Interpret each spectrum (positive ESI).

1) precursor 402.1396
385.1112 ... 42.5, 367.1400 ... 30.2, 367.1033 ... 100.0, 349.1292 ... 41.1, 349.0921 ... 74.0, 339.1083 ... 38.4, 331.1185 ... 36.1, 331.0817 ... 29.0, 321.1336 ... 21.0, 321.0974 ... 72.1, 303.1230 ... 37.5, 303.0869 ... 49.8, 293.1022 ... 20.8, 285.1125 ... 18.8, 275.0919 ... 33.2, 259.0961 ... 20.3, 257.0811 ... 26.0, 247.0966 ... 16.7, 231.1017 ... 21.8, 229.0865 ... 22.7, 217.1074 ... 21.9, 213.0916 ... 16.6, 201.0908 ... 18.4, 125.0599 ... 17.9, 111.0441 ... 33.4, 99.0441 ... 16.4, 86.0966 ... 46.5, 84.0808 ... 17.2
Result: The ion is C17H24NO10+. Observed at 137 s.
Peak formulas, by exact mass: 99.0441 C5H7O2+ | 111.0441 C6H7O2+ | 125.0599 C7H9O2+ | 201.0908 C13H13O2+ | 213.0916 C14H13O2+ | 217.1074 C10H17O5+ | 229.0865 C14H13O3+ | 231.1017 C14H15O3+ | 247.0966 C14H15O4+ | 257.0811 C15H13O4+ | 259.0961 C15H15O4+ | 275.0919 C15H15O5+ | 293.1022 C15H17O6+ | 303.0869 C16H15O6+ (CH9NO4 lost) | 321.0974 C16H17O7+ (CH7NO3 lost) | 331.0817 C17H15O7+ (H9NO3 lost) | 339.1083 C16H19O8+ (CH5NO2 lost) | 349.0921 C17H17O8+ (2 H2O + NH3 lost) | 367.1033 C17H19O9+ (H2O + NH3 lost)

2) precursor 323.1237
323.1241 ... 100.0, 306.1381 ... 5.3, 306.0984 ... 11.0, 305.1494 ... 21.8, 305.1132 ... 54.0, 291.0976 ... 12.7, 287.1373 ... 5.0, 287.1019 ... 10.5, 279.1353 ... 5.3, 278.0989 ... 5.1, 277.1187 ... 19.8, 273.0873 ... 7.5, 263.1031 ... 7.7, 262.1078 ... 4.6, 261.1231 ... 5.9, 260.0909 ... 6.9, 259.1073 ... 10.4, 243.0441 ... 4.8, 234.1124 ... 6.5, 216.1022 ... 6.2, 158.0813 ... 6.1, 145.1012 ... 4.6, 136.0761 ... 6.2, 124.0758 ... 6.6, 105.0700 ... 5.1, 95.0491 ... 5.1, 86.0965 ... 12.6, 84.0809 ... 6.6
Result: The ion is C15H19N2O6+. Observed at 137 s.
Peak formulas, by exact mass: 84.0809 C5H10N+ | 86.0965 C5H12N+ | 95.0491 C6H7O+ | 105.0700 C8H9+ | 124.0758 C7H10NO+ | 136.0761 C8H10NO+ | 145.1012 C11H13+ | 158.0813 C7H12NO3+ | 216.1022 C13H14NO2+ | 234.1124 C13H16NO3+ (C2H3NO3 lost) | 259.1073 C14H15N2O3+ (CH2O2 + H2O lost) | 261.1231 C14H17N2O3+ (CH2O3 lost) | 262.1078 C14H16NO4+ (CH3NO2 lost) | 263.1031 C13H15N2O4+ (C2H4O2 lost) | 273.0873 C14H13N2O4+ (CH6O2 lost) | 277.1187 C14H17N2O4+ (CH2O2 lost) | 287.1019 C15H15N2O4+ (2 H2O lost) | 291.0976 C14H15N2O5+ (CH4O lost) | 305.1132 C15H17N2O5+ (H2O lost) | 323.1241 C15H19N2O6+ (precursor)

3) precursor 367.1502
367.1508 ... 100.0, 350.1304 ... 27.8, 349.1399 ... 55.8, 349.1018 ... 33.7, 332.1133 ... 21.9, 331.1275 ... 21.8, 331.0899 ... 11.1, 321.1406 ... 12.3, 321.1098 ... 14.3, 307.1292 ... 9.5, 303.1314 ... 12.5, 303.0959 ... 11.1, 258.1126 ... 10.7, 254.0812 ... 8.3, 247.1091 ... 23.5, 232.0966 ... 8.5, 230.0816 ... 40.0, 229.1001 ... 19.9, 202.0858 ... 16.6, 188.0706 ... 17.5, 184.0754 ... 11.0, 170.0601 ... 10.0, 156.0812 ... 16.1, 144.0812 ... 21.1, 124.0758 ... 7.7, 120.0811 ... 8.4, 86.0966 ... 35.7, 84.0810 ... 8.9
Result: Likely formula C17H22N2O7 ([M+H]+, ion C17H23N2O7+). Observed at 138 s.
Peak formulas, by exact mass: 84.0810 C5H10N+ | 86.0966 C5H12N+ | 120.0811 C8H10N+ | 124.0758 C7H10NO+ | 144.0812 C10H10N+ | 156.0812 C11H10N+ | 170.0601 C11H8NO+ | 184.0754 C12H10NO+ | 188.0706 C11H10NO2+ | 202.0858 C12H12NO2+ | 230.0816 C13H12NO3+ | 232.0966 C13H14NO3+ | 254.0812 C15H12NO3+ | 258.1126 C15H16NO3+ | 303.1314 C13H21NO7+• | 307.1292 C15H19N2O5+ (C2H4O2 lost) | 332.1133 C17H18NO6+ (H2O + NH3 lost) | 349.1399 C17H21N2O6+ (H2O lost) | 367.1508 C17H23N2O7+ (precursor)

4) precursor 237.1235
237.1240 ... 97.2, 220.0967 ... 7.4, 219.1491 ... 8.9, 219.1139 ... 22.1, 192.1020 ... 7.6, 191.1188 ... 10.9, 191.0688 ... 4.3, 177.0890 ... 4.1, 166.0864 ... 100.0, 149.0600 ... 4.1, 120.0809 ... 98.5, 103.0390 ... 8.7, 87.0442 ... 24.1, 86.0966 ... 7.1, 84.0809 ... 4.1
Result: The ion is C12H17N2O3+. Observed at 141 s.
Peak formulas, by exact mass: 84.0809 C5H10N+ | 86.0966 C5H12N+ | 87.0442 C4H7O2+ | 103.0390 C4H7O3+ | 120.0809 C8H10N+ | 149.0600 C9H9O2+ (C3H8N2O lost) | 166.0864 C9H12NO2+ (C3H5NO lost) | 191.1188 C11H15N2O+ (CH2O2 lost) | 192.1020 C11H14NO2+ (CH3NO lost) | 219.1139 C12H15N2O2+ (H2O lost) | 220.0967 C12H14NO3+ (NH3 lost) | 237.1240 C12H17N2O3+ (precursor)

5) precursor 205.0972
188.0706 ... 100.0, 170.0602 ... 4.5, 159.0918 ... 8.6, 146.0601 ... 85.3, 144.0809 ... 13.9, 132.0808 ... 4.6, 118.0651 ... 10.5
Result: [M+H]+ of Tryptophan (C11H12N2O2); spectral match. NC(Cc1c[nH]c2ccccc12)C(=O)O Alternative with the same formula: O=C(O)CNCc1c[nH]c2ccccc12. Observed at 142 s.
Peak formulas, by exact mass: 118.0651 C8H8N+ (C3H5NO2 lost) | 132.0808 C9H10N+ (C2H3NO2 lost) | 144.0809 C10H10N+ (CH3NO2 lost) | 146.0601 C9H8NO+ (C2H5NO lost) | 159.0918 C10H11N2+ (CH2O2 lost) | 170.0602 C11H8NO+ (H2O + NH3 lost) | 188.0706 C11H10NO2+ (NH3 lost)

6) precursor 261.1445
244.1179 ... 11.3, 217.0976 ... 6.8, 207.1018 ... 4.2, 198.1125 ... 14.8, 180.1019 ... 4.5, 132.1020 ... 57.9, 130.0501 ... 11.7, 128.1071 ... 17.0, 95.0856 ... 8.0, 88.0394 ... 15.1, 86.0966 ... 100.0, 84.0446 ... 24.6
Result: Tentative: gamma-Glutamylleucine (C11H20N2O5, [M+H]+), CC(C)CC(NC(=O)CCC(N)C(=O)O)C(=O)O, or a close isomer. Observed at 144 s.
Peak formulas, by exact mass: 84.0446 C4H6NO+ | 86.0966 C5H12N+ | 130.0501 C5H8NO3+ | 132.1020 C6H14NO2+ | 198.1125 C10H16NO3+ (CH5NO2 lost) | 244.1179 C11H18NO5+ (NH3 lost)

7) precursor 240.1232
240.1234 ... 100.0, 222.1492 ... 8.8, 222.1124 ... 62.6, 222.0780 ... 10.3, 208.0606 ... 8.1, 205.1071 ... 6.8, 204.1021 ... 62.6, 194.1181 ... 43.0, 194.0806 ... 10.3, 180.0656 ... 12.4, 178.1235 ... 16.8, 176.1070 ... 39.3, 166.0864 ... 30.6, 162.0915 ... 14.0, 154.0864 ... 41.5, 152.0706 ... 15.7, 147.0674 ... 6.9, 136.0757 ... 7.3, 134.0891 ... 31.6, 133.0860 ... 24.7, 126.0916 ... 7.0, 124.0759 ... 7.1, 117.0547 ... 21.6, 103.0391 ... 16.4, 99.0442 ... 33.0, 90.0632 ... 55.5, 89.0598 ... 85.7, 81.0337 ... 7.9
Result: Likely formula C12H17NO4 ([M+H]+, ion C12H18NO4+). Observed at 146 s.
Peak formulas, by exact mass: 81.0337 C5H5O+ | 89.0598 C4H9O2+ | 99.0442 C5H7O2+ | 103.0391 C4H7O3+ | 117.0547 C5H9O3+ | 124.0759 C7H10NO+ | 126.0916 C7H12NO+ | 133.0860 C6H13O3+ | 136.0757 C8H10NO+ | 152.0706 C8H10NO2+ (C4H8O2 lost) | 154.0864 C8H12NO2+ (C4H6O2 lost) | 162.0915 C10H12NO+ (C2H6O3 lost) | 166.0864 C9H12NO2+ (C3H6O2 lost) | 176.1070 C11H14NO+ (CH2O2 + H2O lost) | 178.1235 C11H16NO+ (CH2O3 lost) | 180.0656 C9H10NO3+ (C3H8O lost) | 194.0806 C10H12NO3+ (C2H6O lost) | 194.1181 C11H16NO2+ (CH2O2 lost) | 204.1021 C12H14NO2+ (2 H2O lost) | 222.1124 C12H16NO3+ (H2O lost) | 240.1234 C12H18NO4+ (precursor)

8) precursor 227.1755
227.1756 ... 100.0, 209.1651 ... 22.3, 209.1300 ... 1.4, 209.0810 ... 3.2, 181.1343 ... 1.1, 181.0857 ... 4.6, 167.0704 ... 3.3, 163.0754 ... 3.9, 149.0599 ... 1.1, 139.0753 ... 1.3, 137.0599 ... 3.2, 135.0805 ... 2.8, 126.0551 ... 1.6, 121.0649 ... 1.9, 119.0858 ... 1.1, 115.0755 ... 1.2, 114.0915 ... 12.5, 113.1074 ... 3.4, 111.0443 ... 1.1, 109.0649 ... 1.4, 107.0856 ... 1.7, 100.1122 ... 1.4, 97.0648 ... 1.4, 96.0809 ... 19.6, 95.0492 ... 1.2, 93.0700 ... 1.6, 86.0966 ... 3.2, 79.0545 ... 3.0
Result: The ion is C12H23N2O2+. Observed at 147 s.
Peak formulas, by exact mass: 79.0545 C6H7+ | 86.0966 C5H12N+ | 93.0700 C7H9+ | 95.0492 C6H7O+ | 96.0809 C6H10N+ | 97.0648 C6H9O+ | 100.1122 C6H14N+ | 107.0856 C8H11+ | 109.0649 C7H9O+ | 111.0443 C6H7O2+ | 113.1074 C6H13N2+ | 114.0915 C6H12NO+ | 115.0755 C6H11O2+ | 119.0858 C9H11+ | 121.0649 C8H9O+ | 126.0551 C6H8NO2+ | 135.0805 C9H11O+ (C3H12N2O lost) | 139.0753 C8H11O2+ (C4H12N2 lost) | 181.1343 C10H17N2O+ (C2H6O lost) | 209.1651 C12H21N2O+ (H2O lost) | 227.1756 C12H23N2O2+ (precursor)

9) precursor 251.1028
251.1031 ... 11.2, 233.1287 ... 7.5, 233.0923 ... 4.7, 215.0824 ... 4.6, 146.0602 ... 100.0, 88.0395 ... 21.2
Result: Likely formula C12H14N2O4 ([M+H]+, ion C12H15N2O4+). Observed at 147 s.
Peak formulas, by exact mass: 88.0395 C3H6NO2+ | 146.0602 C9H8NO+ | 215.0824 C12H11N2O2+ (2 H2O lost) | 233.0923 C12H13N2O3+ (H2O lost) | 251.1031 C12H15N2O4+ (precursor)
Chance of each structure for C12H14N2O4 [M+H]+: COC(=O)C(N)CC1(O)C(=O)Nc2ccccc21 (in silico): 10% | something else: 90%

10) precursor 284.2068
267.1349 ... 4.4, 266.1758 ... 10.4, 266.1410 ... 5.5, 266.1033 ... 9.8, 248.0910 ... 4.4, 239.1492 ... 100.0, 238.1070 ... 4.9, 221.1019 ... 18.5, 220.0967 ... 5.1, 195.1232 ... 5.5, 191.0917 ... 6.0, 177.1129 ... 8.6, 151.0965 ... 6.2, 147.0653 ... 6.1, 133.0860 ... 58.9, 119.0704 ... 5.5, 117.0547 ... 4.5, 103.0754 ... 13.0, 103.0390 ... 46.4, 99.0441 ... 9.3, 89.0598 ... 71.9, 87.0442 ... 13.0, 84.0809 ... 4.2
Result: Likely formula C12H26O6 ([M+NH4]+, ion C12H30NO6+). Observed at 149 s.
Peak formulas, by exact mass: 87.0442 C4H7O2+ | 89.0598 C4H9O2+ | 99.0441 C5H7O2+ | 103.0390 C4H7O3+ | 103.0754 C5H11O2+ | 117.0547 C5H9O3+ | 119.0704 C5H11O3+ | 133.0860 C6H13O3+ | 147.0653 C6H11O4+ | 151.0965 C6H15O4+ | 195.1232 C8H19O5+ (C4H11NO lost) | 239.1492 C10H23O6+ (C2H7N lost)

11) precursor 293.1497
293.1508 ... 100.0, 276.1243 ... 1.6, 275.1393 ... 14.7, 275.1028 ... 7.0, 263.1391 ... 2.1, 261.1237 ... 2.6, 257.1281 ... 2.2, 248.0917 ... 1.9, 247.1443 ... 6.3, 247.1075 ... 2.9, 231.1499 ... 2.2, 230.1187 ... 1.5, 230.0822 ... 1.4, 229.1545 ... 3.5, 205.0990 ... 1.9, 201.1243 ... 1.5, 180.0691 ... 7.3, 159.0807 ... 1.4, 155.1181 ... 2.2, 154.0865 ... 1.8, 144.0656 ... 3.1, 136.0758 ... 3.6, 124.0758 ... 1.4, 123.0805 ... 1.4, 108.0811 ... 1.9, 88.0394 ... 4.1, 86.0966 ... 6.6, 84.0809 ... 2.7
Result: The ion is C15H21N2O4+. Observed at 151 s.
Peak formulas, by exact mass: 84.0809 C5H10N+ | 86.0966 C5H12N+ | 88.0394 C3H6NO2+ | 108.0811 C7H10N+ | 123.0805 C8H11O+ | 124.0758 C7H10NO+ | 136.0758 C8H10NO+ | 144.0656 C6H10NO3+ | 154.0865 C8H12NO2+ | 155.1181 C8H15N2O+ | 159.0807 C11H11O+ | 180.0691 C12H8N2+• | 201.1243 C9H17N2O3+ (C6H4O lost) | 230.0822 C13H12NO3+ (C2H9NO lost) | 230.1187 C14H16NO2+ (CH5NO2 lost) | 231.1499 C14H19N2O+ (CH2O3 lost) | 247.1075 C13H15N2O3+ (C2H6O lost) | 247.1443 C14H19N2O2+ (CH2O2 lost) | 248.0917 C13H14NO4+ (C2H7N lost) | 257.1281 C15H17N2O2+ (2 H2O lost) | 261.1237 C14H17N2O3+ (CH4O lost) | 263.1391 C14H19N2O3+ (CH2O lost) | 275.1393 C15H19N2O3+ (H2O lost) | 293.1508 C15H21N2O4+ (precursor)
Chance of each structure for C15H20N2O4 [M+H]+: Epiderstatin, CC1CC(C)C(O)=NC1=CC(=O)CC1CC(=O)N=C(O)C1: 15% | something else: 85%

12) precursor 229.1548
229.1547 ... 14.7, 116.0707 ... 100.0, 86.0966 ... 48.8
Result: The ion is C11H21N2O3+. Observed at 154 s.
Peak formulas, by exact mass: 86.0966 C5H12N+ | 116.0707 C5H10NO2+ | 229.1547 C11H21N2O3+ (precursor)

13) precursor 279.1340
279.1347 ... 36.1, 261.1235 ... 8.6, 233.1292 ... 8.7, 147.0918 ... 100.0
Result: The ion is C14H19N2O4+. Likely class: Nucleoside and nucleotide analogues. Observed at 161 s.
Peak formulas, by exact mass: 147.0918 C9H11N2+ | 233.1292 C13H17N2O2+ (CH2O2 lost) | 261.1235 C14H17N2O3+ (H2O lost) | 279.1347 C14H19N2O4+ (precursor)

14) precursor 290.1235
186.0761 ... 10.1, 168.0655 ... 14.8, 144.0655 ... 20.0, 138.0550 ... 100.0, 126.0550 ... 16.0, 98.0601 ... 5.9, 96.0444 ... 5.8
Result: The ion is C12H20NO7+. Observed at 162 s.
Peak formulas, by exact mass: 96.0444 C5H6NO+ | 98.0601 C5H8NO+ | 126.0550 C6H8NO2+ | 138.0550 C7H8NO2+ | 144.0655 C6H10NO3+ | 168.0655 C8H10NO3+ | 186.0761 C8H12NO4+

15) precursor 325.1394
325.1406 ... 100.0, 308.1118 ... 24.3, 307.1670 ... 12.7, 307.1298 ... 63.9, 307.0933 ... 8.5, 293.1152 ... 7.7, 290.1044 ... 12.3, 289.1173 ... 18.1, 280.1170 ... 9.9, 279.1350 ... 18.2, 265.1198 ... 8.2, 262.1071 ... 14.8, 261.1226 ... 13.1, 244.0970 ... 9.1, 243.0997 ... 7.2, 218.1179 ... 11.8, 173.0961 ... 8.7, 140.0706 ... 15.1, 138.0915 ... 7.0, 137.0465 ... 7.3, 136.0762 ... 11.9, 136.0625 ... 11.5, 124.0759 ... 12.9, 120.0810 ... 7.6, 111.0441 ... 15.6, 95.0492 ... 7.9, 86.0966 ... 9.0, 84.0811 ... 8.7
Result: The ion is C15H21N2O6+. Observed at 162 s.
Peak formulas, by exact mass: 84.0811 C5H10N+ | 86.0966 C5H12N+ | 95.0492 C6H7O+ | 111.0441 C6H7O2+ | 120.0810 C8H10N+ | 124.0759 C7H10NO+ | 136.0625 C7H8N2O+• | 136.0762 C8H10NO+ | 137.0465 C7H7NO2+• | 138.0915 C8H12NO+ | 140.0706 C7H10NO2+ | 173.0961 C12H13O+ | 218.1179 C13H16NO2+ | 244.0970 C14H14NO3+ (CH7NO3 lost) | 261.1226 C14H17N2O3+ (CH2O2 + H2O lost) | 262.1071 C14H16NO4+ (CH5NO2 lost) | 279.1350 C14H19N2O4+ (CH2O2 lost) | 307.1298 C15H19N2O5+ (H2O lost) | 325.1406 C15H21N2O6+ (precursor)

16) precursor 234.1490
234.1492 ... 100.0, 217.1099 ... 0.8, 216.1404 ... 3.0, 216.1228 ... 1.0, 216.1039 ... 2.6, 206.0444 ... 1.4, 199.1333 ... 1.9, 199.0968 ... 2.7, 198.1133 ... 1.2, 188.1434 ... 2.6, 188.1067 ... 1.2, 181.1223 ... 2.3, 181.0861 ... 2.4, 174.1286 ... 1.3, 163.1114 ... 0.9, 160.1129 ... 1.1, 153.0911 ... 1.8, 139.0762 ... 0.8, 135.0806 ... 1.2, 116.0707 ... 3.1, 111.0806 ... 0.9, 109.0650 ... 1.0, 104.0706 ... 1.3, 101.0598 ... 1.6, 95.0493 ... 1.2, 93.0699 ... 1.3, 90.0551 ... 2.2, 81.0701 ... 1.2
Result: The ion is C14H20NO2+. Observed at 165 s.
Peak formulas, by exact mass: 81.0701 C6H9+ | 90.0551 C3H8NO2+ | 93.0699 C7H9+ | 95.0493 C6H7O+ | 101.0598 C5H9O2+ | 104.0706 C4H10NO2+ | 109.0650 C7H9O+ | 111.0806 C7H11O+ | 116.0707 C5H10NO2+ | 135.0806 C9H11O+ (C5H9NO lost) | 139.0762 C8H11O2+ (C6H9N lost) | 153.0911 C9H13O2+ (C5H7N lost) | 160.1129 C11H14N+ (C3H6O2 lost) | 163.1114 C11H15O+ (C3H5NO lost) | 174.1286 C12H16N+ (C2H4O2 lost) | 181.1223 C11H17O2+ (C3H3N lost) | 188.1067 C12H14NO+ (C2H6O lost) | 188.1434 C13H18N+ (CH2O2 lost) | 234.1492 C14H20NO2+ (precursor)

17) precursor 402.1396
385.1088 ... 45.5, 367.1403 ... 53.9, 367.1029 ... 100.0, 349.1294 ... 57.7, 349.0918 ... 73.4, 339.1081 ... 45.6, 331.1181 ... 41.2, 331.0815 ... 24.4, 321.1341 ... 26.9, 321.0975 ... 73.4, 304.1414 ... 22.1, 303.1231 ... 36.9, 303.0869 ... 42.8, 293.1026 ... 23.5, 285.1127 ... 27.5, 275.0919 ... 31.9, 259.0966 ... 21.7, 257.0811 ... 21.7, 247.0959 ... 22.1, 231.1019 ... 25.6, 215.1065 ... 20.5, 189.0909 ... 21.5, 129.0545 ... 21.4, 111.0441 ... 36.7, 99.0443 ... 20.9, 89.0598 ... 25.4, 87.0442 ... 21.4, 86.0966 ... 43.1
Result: The ion is C17H24NO10+. Observed at 166 s.
Peak formulas, by exact mass: 87.0442 C4H7O2+ | 89.0598 C4H9O2+ | 99.0443 C5H7O2+ | 111.0441 C6H7O2+ | 129.0545 C6H9O3+ | 189.0909 C12H13O2+ | 215.1065 C14H15O2+ | 231.1019 C14H15O3+ | 247.0959 C14H15O4+ | 257.0811 C15H13O4+ | 259.0966 C15H15O4+ | 275.0919 C15H15O5+ | 293.1026 C15H17O6+ | 303.0869 C16H15O6+ (CH9NO4 lost) | 321.0975 C16H17O7+ (CH7NO3 lost) | 331.0815 C17H15O7+ (H9NO3 lost) | 339.1081 C16H19O8+ (CH5NO2 lost) | 349.0918 C17H17O8+ (2 H2O + NH3 lost) | 367.1029 C17H19O9+ (H2O + NH3 lost)

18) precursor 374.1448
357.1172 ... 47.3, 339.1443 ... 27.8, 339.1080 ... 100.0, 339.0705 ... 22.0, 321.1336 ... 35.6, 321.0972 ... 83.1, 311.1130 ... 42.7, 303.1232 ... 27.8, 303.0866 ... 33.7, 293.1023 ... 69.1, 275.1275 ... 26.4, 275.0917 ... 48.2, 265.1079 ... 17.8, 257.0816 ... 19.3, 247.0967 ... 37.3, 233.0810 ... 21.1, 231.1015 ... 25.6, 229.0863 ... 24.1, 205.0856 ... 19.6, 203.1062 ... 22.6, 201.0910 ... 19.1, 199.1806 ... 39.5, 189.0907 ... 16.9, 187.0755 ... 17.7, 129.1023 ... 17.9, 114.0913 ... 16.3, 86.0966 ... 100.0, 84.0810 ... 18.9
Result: The ion is C16H24NO9+. Observed at 166 s.
Peak formulas, by exact mass: 187.0755 C12H11O2+ | 189.0907 C12H13O2+ | 201.0910 C13H13O2+ | 203.1062 C13H15O2+ | 205.0856 C12H13O3+ | 229.0863 C14H13O3+ | 231.1015 C14H15O3+ | 233.0810 C13H13O4+ | 247.0967 C14H15O4+ | 257.0816 C15H13O4+ | 265.1079 C14H17O5+ | 275.0917 C15H15O5+ (CH9NO4 lost) | 293.1023 C15H17O6+ (CH7NO3 lost) | 303.0866 C16H15O6+ (H9NO3 lost) | 311.1130 C15H19O7+ (CH5NO2 lost) | 321.0972 C16H17O7+ (2 H2O + NH3 lost) | 339.1080 C16H19O8+ (H2O + NH3 lost) | 357.1172 C16H21O9+ (NH3 lost)

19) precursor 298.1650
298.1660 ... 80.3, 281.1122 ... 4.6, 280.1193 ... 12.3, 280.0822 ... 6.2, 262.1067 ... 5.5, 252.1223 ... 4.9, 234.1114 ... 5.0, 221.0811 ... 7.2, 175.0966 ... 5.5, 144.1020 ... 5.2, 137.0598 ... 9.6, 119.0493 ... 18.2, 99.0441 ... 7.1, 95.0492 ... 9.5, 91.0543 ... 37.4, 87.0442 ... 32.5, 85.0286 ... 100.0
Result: The ion is C15H24NO5+. Observed at 166 s.
Peak formulas, by exact mass: 85.0286 C4H5O2+ | 87.0442 C4H7O2+ | 91.0543 C7H7+ | 95.0492 C6H7O+ | 99.0441 C5H7O2+ | 119.0493 C8H7O+ | 137.0598 C8H9O2+ | 144.1020 C7H14NO2+ | 175.0966 C8H15O4+ | 221.0811 C12H13O4+ (C3H11NO lost) | 252.1223 C13H18NO4+ (C2H6O lost) | 298.1660 C15H24NO5+ (precursor)

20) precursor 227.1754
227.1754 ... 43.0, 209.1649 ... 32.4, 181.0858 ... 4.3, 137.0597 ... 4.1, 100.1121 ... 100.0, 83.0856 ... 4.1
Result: The ion is C12H23N2O2+. Observed at 169 s.
Peak formulas, by exact mass: 83.0856 C6H11+ | 100.1121 C6H14N+ | 209.1649 C12H21N2O+ (H2O lost) | 227.1754 C12H23N2O2+ (precursor)

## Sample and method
Source given for the study: environmental samples
Instrument: Q Exactive
Study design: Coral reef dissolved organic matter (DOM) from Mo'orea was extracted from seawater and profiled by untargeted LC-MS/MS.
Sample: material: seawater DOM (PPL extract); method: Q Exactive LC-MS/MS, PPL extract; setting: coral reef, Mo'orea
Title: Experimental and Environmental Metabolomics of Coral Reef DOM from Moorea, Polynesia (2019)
